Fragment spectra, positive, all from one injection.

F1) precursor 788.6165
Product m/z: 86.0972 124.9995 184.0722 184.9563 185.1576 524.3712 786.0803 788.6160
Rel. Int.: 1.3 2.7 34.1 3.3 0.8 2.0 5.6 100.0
ann: - [C2H6O4P+] [C5H15NO4P+] - - [C26H55NO7P+] - [C44H87NO8P+ (precursor)]
Annotation?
Fragments are those of a phosphatidylcholine. Mass fits PC 36:1, C44H86NO8P, as [M+H]+. Only the total of carbons and double bonds is known. Observed at 441 s.

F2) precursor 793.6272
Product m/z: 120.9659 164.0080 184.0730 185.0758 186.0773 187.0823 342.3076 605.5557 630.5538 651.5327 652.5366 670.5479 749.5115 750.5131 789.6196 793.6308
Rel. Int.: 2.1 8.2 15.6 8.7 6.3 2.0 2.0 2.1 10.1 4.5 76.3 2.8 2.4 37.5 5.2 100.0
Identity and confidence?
Unknown. Observed at 443 s.

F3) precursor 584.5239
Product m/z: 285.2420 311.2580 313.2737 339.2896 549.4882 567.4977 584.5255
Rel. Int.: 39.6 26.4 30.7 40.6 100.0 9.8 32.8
ann: [C17H33O3+] [C19H35O3+] [C19H37O3+] [C21H39O3+] [C35H65O4+ (H2O + NH3 lost)] [C35H67O5+ (NH3 lost)] [C35H70NO5+ (precursor)]
What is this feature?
DG 32:1, C35H66O5, [M+NH4]+; diacylglycerol by its class-specific fragments. Sum composition; the individual chains are not resolved. Observed at 448 s.

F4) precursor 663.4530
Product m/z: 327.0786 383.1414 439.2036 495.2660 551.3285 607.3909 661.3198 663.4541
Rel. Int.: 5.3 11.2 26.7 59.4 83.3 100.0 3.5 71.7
ann: - [C22H24O4P+] [C26H32O4P+] [C30H40O4P+] [C34H48O4P+] [C38H56O4P+ (C4H8 lost)] - [C42H64O4P+ (precursor)]
Which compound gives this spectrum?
Tris(2,4-di-tert-butylphenyl)phosphate, C42H63O4P, [M+H]+, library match (level 2). SMILES CC(C)(C)c1ccc(OP(=O)(Oc2ccc(C(C)(C)C)cc2C(C)(C)C)Oc2ccc(C(C)(C)C)cc2C(C)(C)C)c(C(C)(C)C)c1 No standard was run, so an isomer is possible. Compound class: Organic acids and derivatives > Organic phosphoric acids and derivatives. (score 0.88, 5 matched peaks). Observed at 455 s.

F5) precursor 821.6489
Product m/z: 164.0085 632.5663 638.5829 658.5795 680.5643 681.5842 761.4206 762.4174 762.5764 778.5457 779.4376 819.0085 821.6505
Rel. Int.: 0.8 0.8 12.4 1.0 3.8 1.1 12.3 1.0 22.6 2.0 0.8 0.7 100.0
ann: - - - - - - - - [C43H82NNaO6P+ (C3H9N lost)] - - - [C46H91N2NaO6P+ (precursor)]
Best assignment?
Likely formula C46H91N2O6P ([M+Na]+, ion C46H91N2NaO6P+). Likely class: Sphingolipids. Confidence 0.93. Observed at 456 s.

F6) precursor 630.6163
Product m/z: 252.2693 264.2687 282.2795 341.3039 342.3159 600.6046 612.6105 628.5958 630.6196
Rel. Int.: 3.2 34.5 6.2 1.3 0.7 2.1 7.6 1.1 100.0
ann: [C17H34N+] [C18H34N+] [C18H36NO+] - - [C41H78NO+ (CH2O lost)] [C42H78NO+ (H2O lost)] - [C42H80NO2+ (precursor)]
What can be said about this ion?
Fragments are those of a ceramide. Mass fits Cer 18:1;O2/24:1, C42H81NO3, as [M+H-H2O]+. Observed at 460 s.

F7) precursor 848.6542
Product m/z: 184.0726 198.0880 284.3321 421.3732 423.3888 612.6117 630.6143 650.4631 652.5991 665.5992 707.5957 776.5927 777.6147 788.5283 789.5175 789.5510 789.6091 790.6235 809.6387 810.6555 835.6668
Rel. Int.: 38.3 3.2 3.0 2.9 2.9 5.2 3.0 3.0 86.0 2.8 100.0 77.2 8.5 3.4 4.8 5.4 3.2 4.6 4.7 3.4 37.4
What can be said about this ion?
Unknown. Observed at 468 s.

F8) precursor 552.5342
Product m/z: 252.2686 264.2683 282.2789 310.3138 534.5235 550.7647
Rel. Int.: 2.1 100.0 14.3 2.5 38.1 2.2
ann: - [C18H34N+] [C18H36NO+] - [C35H68NO2+ (H2O lost)] -
Identity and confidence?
Cer 18:1;O2/17:0, C35H69NO3, [M+H]+; ceramide by its class-specific fragments. Observed at 470 s.

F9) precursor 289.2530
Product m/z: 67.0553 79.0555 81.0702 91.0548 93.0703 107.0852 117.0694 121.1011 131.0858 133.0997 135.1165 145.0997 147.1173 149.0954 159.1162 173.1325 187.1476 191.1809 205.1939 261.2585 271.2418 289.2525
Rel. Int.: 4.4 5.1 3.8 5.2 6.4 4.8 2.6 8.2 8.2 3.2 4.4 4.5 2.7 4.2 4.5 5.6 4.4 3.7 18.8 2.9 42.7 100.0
ann: [C5H7+] - [C6H9+] [C7H7+] [C7H9+] [C8H11+] [C9H9+] [C9H13+] [C10H11+] [C10H13+] [C10H15+] [C11H13+] [C11H15+] [C10H13O+] [C12H15+] [C13H17+] [C14H19+] - [C15H25+ (C5H8O lost)] [C19H33+ (CO lost)] [C20H31+ (H2O lost)] [C20H33O+ (precursor)]
Annotation?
The ion is C20H33O+. Likely class: Fatty Acyls. Confidence 1.00. Observed at 477 s.

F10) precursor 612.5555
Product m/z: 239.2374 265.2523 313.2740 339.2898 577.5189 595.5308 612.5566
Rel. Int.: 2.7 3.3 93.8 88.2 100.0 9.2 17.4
ann: - - [C19H37O3+] [C21H39O3+] [C37H69O4+ (H2O + NH3 lost)] [C37H71O5+ (NH3 lost)] [C37H74NO5+ (precursor)]
What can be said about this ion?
DG 16:0_18:1, C37H70O5, [M+NH4]+; diacylglycerol by its class-specific fragments. Chain lengths come from the fragments; sn-positions and double-bond positions are open. Observed at 478 s.

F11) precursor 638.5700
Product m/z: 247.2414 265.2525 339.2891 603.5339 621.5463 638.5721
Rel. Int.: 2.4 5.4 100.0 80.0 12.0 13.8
ann: - [C18H33O+] [C21H39O3+] [C39H71O4+ (H2O + NH3 lost)] [C39H73O5+ (NH3 lost)] [C39H76NO5+ (precursor)]
Annotation?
Lipid: DG 18:1_18:1 (C39H72O5, [M+NH4]+). Double-bond positions are not determined. Observed at 481 s.

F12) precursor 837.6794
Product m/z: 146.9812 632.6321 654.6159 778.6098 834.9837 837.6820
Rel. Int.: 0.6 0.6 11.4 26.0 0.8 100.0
ann: - - - [C44H86NNaO6P+ (C3H9N lost)] - [C47H95N2NaO6P+ (precursor)]
Annotation?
Lipid SM 42:1;O2 (C47H95N2O6P, [M+Na]+); chains and positions are not fixed. Confidence 0.94. Observed at 482 s.

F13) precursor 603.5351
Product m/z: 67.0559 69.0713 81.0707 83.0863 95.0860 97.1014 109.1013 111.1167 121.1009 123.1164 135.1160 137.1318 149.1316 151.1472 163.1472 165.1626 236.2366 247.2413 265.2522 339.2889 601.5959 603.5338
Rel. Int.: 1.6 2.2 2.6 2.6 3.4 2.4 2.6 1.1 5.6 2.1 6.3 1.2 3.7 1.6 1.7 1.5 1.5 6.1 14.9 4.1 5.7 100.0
ann: - - [C6H9+] [C6H11+] [C7H11+] [C7H13+] [C8H13+] [C8H15+] [C9H13+] [C9H15+] [C10H15+] [C10H17+] [C11H17+] [C11H19+] [C12H19+] [C12H21+] - [C18H31+] [C18H33O+] [C21H39O3+] - [C39H71O4+ (precursor)]
Which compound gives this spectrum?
Likely formula C39H72O5 ([M+H-H2O]+, ion C39H71O4+). Likely class: Glycerolipids. Confidence 0.92. Observed at 482 s.

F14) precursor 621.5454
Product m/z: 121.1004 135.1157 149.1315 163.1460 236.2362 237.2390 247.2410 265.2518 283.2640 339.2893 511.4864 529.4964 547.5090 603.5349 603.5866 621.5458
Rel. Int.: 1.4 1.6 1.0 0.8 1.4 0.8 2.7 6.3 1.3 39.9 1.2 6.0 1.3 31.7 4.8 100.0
ann: - - - - - - [C18H31+] [C18H33O+] - [C21H39O3+] - [C36H65O2+ (C3H8O3 lost)] - [C39H71O4+ (H2O lost)] - [C39H73O5+ (precursor)]
Best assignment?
Likely formula C39H72O5 ([M+H]+, ion C39H73O5+). Likely class: Glycerolipids. Confidence 0.99. Observed at 483 s.

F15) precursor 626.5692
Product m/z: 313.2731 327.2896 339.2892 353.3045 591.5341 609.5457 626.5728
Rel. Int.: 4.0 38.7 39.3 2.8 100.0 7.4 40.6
ann: - [C20H39O3+] [C21H39O3+] - [C38H71O4+ (H2O + NH3 lost)] [C38H73O5+ (NH3 lost)] [C38H76NO5+ (precursor)]
Which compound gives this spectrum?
DG 17:0_18:1, C38H72O5, [M+NH4]+; diacylglycerol by its class-specific fragments. Chain lengths come from the fragments; sn-positions and double-bond positions are open. Observed at 490 s.

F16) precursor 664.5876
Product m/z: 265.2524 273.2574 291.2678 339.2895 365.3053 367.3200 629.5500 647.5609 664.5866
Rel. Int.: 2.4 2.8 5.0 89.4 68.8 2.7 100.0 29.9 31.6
ann: - - [C20H35O+] [C21H39O3+] [C23H41O3+] - [C41H73O4+ (H2O + NH3 lost)] [C41H75O5+ (NH3 lost)] [C41H78NO5+ (precursor)]
What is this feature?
diacylglycerol; DG 18:1_20:2; C41H74O5; [M+NH4]+. Chain lengths come from the fragments; sn-positions and double-bond positions are open. Observed at 491 s.

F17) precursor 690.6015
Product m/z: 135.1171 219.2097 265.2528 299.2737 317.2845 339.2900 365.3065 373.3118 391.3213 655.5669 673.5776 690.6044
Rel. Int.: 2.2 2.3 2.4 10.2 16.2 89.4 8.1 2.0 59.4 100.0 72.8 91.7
ann: - - - [C22H35+] [C22H37O+] [C21H39O3+] - - [C25H43O3+] [C43H75O4+ (H2O + NH3 lost)] [C43H77O5+ (NH3 lost)] [C43H80NO5+ (precursor)]
Annotation?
Lipid: DG 18:1_22:3 (C43H76O5, [M+NH4]+). Observed at 501 s.

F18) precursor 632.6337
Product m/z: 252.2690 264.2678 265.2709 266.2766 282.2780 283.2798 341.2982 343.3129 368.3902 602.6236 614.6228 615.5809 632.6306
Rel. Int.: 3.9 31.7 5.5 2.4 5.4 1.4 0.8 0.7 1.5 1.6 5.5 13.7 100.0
ann: [C17H34N+] [C18H34N+] - - [C18H36NO+] - - - [C24H50NO+] [C41H80NO+ (CH2O lost)] [C42H80NO+ (H2O lost)] - [C42H82NO2+ (precursor)]
Annotation?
Level 3: Cer 18:1;O2/24:0 | C42H83NO3 | [M+H-H2O]+. Double-bond positions are not determined. Observed at 504 s.

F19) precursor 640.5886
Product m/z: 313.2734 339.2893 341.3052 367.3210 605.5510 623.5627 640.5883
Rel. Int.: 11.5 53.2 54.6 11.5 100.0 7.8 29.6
ann: [C19H37O3+] [C21H39O3+] [C21H41O3+] [C23H43O3+] [C39H73O4+ (H2O + NH3 lost)] [C39H75O5+ (NH3 lost)] [C39H78NO5+ (precursor)]
Which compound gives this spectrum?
Fragments are those of a diacylglycerol. Mass fits DG 18:0_18:1, C39H74O5, as [M+NH4]+. Observed at 506 s.

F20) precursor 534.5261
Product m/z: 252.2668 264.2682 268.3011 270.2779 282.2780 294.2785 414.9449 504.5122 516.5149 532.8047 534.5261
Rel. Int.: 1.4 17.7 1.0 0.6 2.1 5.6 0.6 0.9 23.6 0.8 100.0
ann: [C17H34N+] [C18H34N+] [C18H38N+] - [C18H36NO+] [C19H36NO+] - - [C35H66NO+ (H2O lost)] - [C35H68NO2+ (precursor)]
What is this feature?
Cer 18:1;O2/17:0, C35H69NO3, [M+H-H2O]+; ceramide by its class-specific fragments. Double-bond positions are not determined. Observed at 511 s.

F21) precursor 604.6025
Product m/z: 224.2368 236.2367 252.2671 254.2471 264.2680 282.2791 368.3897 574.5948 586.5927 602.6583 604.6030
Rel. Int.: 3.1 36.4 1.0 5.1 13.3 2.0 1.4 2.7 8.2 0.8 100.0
ann: [C15H30N+] [C16H30N+] - [C16H32NO+] [C18H34N+] [C18H36NO+] - [C39H76NO+ (CH2O lost)] [C40H76NO+ (H2O lost)] - [C40H78NO2+ (precursor)]
Annotation?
ceramide; Cer 40:1;O2; C40H79NO3; [M+H-H2O]+. Only the total of carbons and double bonds is known. Observed at 511 s.

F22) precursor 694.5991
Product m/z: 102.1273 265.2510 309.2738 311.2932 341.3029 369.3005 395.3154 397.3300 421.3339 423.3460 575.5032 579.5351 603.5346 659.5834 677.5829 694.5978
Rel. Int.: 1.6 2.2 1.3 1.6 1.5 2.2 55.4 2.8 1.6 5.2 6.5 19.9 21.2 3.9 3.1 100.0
ann: - - - - - - [C24H43O4+] [C24H45O4+] - [C26H47O4+] [C37H67O4+] [C37H71O4+] [C39H71O4+ (C3H9NO2 lost)] - - [C42H80NO6+ (precursor)]
Identity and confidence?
Likely formula C42H76O6 ([M+NH4]+, ion C42H80NO6+). Likely class: Glycerolipids. Confidence 0.97. Observed at 525 s.

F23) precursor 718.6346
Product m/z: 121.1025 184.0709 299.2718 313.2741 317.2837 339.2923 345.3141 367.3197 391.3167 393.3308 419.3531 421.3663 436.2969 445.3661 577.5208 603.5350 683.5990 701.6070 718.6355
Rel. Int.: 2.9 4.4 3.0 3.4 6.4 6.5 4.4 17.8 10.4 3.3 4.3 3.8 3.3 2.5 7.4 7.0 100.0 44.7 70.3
ann: - - - - [C22H37O+] - [C24H41O+] [C23H43O3+] - - [C27H47O3+] - - - [C37H69O4+] [C39H71O4+] [C45H79O4+ (H2O + NH3 lost)] [C45H81O5+ (NH3 lost)] [C45H84NO5+ (precursor)]
What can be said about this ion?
Tentative composition C45H84NO5+. Observed at 528 s.

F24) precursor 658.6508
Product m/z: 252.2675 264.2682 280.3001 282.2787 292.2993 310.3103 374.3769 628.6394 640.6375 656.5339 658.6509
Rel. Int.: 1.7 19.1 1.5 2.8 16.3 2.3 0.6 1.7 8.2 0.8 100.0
ann: [C17H34N+] [C18H34N+] [C19H38N+] [C18H36NO+] [C20H38N+] [C20H40NO+] - [C43H82NO+ (CH2O lost)] [C44H82NO+ (H2O lost)] - [C44H84NO2+ (precursor)]
Which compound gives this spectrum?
Fragments are those of a ceramide. Mass fits Cer 44:2;O2, C44H85NO3, as [M+H-H2O]+. Only the total of carbons and double bonds is known. Observed at 535 s.

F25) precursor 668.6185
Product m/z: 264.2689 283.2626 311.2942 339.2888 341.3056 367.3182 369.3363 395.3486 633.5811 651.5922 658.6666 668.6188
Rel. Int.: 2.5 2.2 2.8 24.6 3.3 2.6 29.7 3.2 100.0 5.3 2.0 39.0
ann: - - - [C21H39O3+] - - [C23H45O3+] - [C41H77O4+ (H2O + NH3 lost)] [C41H79O5+ (NH3 lost)] - [C41H82NO5+ (precursor)]
What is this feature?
Level 3: DG 18:1_20:0 | C41H78O5 | [M+NH4]+. Observed at 535 s.

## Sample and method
Organism: Homo sapiens
Time: 24 h
Strain: Huh7 Lok cell line
Treatment: oleic acid
Genotype: PPP1R3B overexpression
Material: cells
Medium: delipidated serum DMEM
Dose: 200 uM
Method: QTOF positive mode
Dataset: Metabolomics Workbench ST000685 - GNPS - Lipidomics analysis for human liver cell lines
